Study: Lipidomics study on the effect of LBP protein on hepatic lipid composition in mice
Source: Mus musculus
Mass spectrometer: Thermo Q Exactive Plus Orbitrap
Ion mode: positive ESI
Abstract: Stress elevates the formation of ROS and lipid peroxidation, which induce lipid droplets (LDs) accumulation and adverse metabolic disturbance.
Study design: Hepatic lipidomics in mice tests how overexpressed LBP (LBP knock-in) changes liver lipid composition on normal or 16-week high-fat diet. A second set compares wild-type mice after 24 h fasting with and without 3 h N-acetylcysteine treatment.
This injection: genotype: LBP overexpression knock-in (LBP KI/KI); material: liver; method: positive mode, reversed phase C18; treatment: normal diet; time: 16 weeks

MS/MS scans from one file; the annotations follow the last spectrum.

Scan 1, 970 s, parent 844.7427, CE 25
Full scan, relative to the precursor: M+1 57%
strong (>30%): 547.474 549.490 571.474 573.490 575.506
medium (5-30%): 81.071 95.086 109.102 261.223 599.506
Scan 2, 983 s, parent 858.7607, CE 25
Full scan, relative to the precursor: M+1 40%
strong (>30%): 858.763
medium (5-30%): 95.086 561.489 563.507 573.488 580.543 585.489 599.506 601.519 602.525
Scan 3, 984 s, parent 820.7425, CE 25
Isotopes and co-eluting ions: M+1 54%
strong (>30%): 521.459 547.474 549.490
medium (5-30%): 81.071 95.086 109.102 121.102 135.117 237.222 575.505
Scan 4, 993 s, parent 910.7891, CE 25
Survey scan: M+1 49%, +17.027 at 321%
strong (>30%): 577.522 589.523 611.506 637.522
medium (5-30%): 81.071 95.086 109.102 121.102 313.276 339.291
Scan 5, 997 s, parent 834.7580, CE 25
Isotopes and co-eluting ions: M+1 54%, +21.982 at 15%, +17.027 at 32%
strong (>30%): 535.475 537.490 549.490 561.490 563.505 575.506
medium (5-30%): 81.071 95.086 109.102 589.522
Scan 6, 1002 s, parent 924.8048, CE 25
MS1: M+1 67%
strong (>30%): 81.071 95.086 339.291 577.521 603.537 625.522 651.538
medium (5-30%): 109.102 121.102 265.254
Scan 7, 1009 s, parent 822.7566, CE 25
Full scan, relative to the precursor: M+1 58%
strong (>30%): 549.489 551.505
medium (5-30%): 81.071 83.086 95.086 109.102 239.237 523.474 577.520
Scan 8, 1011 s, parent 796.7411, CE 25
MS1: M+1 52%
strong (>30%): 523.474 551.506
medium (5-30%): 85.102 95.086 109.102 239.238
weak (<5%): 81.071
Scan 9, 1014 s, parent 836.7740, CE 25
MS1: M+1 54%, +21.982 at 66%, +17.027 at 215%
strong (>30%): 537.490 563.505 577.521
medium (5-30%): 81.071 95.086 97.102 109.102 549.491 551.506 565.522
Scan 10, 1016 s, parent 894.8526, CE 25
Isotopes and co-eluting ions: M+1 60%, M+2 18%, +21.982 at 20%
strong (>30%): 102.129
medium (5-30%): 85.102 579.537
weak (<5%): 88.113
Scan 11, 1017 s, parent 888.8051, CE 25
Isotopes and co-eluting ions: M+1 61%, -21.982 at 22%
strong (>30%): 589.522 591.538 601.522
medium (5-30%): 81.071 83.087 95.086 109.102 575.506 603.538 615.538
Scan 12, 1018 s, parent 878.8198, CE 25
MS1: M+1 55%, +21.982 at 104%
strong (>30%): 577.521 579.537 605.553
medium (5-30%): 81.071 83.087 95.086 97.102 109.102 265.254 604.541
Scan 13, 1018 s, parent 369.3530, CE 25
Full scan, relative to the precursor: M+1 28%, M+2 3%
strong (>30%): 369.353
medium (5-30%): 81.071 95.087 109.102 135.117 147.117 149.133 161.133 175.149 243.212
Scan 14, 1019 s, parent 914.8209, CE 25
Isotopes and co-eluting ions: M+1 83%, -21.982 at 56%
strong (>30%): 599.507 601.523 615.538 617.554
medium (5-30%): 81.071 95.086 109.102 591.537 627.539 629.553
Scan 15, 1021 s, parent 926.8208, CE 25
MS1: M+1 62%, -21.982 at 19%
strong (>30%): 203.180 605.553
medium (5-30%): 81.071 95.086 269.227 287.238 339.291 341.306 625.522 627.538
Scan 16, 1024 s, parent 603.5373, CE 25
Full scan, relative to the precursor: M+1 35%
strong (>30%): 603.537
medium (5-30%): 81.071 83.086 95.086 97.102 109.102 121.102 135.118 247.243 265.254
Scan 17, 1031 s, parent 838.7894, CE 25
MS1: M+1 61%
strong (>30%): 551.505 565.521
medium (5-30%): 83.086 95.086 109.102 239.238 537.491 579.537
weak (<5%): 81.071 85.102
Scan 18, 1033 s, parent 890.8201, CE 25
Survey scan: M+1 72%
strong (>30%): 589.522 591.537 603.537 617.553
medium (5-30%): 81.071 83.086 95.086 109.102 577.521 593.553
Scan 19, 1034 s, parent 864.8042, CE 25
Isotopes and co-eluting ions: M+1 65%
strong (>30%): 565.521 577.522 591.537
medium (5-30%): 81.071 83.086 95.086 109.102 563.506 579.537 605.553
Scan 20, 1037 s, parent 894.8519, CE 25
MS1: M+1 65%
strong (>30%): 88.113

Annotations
1 (844.7427): Lipid: TG 50:4 (C53H94O6, [M+NH4]+).
Assigned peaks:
599.506 C39H67O4+
261.223 C18H29O+
109.102 C8H13+
95.086 C7H11+
81.071 C6H9+
2 (858.7607): Level 3: TG 51:4 | C54H96O6 | [M+NH4]+. Only the total of carbons and double bonds is known.
Assigned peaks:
858.763 precursor
563.507 C36H67O4+
95.086 C7H11+
3 (820.7425): triacylglycerol; TG 48:2; C51H94O6; [M+NH4]+.
Assigned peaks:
135.117 C10H15+
121.102 C9H13+
109.102 C8H13+
95.086 C7H11+
81.071 C6H9+
4 (910.7891): Lipid: TG 55:6 (C58H100O6, [M+NH4]+).
Assigned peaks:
589.523 C38H69O4+
577.522 C37H69O4+
339.291 C21H39O3+
313.276 C19H37O3+
121.102 C9H13+
109.102 C8H13+
95.086 C7H11+
81.071 C6H9+
5 (834.7580): Lipid: TG 49:2 (C52H96O6, [M+NH4]+).
Assigned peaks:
535.475 C34H63O4+
109.102 C8H13+
95.086 C7H11+
81.071 C6H9+
6 (924.8048): triacylglycerol; TG 56:6; C59H102O6; [M+NH4]+.
Assigned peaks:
651.538 C43H71O4+
121.102 C9H13+
109.102 C8H13+
95.086 C7H11+
81.071 C6H9+
7 (822.7566): Level 3: TG 48:1 | C51H96O6 | [M+NH4]+.
Assigned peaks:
109.102 C8H13+
95.086 C7H11+
83.086 C6H11+
81.071 C6H9+
8 (796.7411): Lipid: TG 46:0 (C49H94O6, [M+NH4]+).
Assigned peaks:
109.102 C8H13+
95.086 C7H11+
85.102 C6H13+
81.071 C6H9+
9 (836.7740): Lipid: TG 49:1 (C52H98O6, [M+NH4]+). Only the total of carbons and double bonds is known.
Assigned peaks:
549.491 C35H65O4+
109.102 C8H13+
97.102 C7H13+
95.086 C7H11+
81.071 C6H9+
10 (894.8526): Composition C56H112NO6+; not identified further. Class: Glycerolipids. Confidence 0.95.
Assigned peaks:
85.102 C6H13+
11 (888.8051): Level 3: TG 53:3 | C56H102O6 | [M+NH4]+.
Assigned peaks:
615.538 C40H71O4+
603.538 C39H71O4+
591.538 C38H71O4+
109.102 C8H13+
95.086 C7H11+
83.087 C6H11+
81.071 C6H9+
12 (878.8198): triacylglycerol; TG 52:1; C55H104O6; [M+NH4]+.
Assigned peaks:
109.102 C8H13+
97.102 C7H13+
95.086 C7H11+
83.087 C6H11+
81.071 C6H9+
13 (369.3530): Composition C27H45+; not identified further. Class: Steroids and steroid derivatives. Possibly formed in the source. Confidence 1.00.
Assigned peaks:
369.353 precursor
243.212 C18H27+ (C9H18 lost)
175.149 C13H19+ (C14H26 lost)
161.133 C12H17+
149.133 C11H17+
147.117 C11H15+
135.117 C10H15+
109.102 C8H13+
95.087 C7H11+
81.071 C6H9+
14 (914.8209): triacylglycerol; TG 55:4; C58H104O6; [M+NH4]+.
Assigned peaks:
627.539 C41H71O4+
617.554 C40H73O4+
615.538 C40H71O4+
601.523 C39H69O4+
599.507 C39H67O4+
109.102 C8H13+
95.086 C7H11+
81.071 C6H9+
15 (926.8208): [M+NH4]+ of TG 56:5, C59H104O6 (rule-based lipid annotation).
Assigned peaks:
627.538 C41H71O4+
625.522 C41H69O4+
605.553 C39H73O4+
203.180 C15H23+
95.086 C7H11+
81.071 C6H9+
16 (603.5373): C39H71O4+; most likely C39H72O5 as [M+H-H2O]+. No structure assigned. Class: Glycerolipids.
Assigned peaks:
603.537 precursor
135.118 C10H15+
121.102 C9H13+
109.102 C8H13+
97.102 C7H13+
95.086 C7H11+
83.086 C6H11+
81.071 C6H9+
17 (838.7894): triacylglycerol; TG 49:0; C52H100O6; [M+NH4]+.
Assigned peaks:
537.491 C34H65O4+
109.102 C8H13+
95.086 C7H11+
85.102 C6H13+
83.086 C6H11+
81.071 C6H9+
18 (890.8201): Level 3: TG 53:2 | C56H104O6 | [M+NH4]+.
Assigned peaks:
617.553 C40H73O4+
109.102 C8H13+
95.086 C7H11+
83.086 C6H11+
81.071 C6H9+
19 (864.8042): Lipid: TG 51:1 (C54H102O6, [M+NH4]+).
Assigned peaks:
109.102 C8H13+
95.086 C7H11+
83.086 C6H11+
81.071 C6H9+
20 (894.8519): Composition C56H112NO6+; not identified further. Class: Glycerolipids. Confidence 1.00.
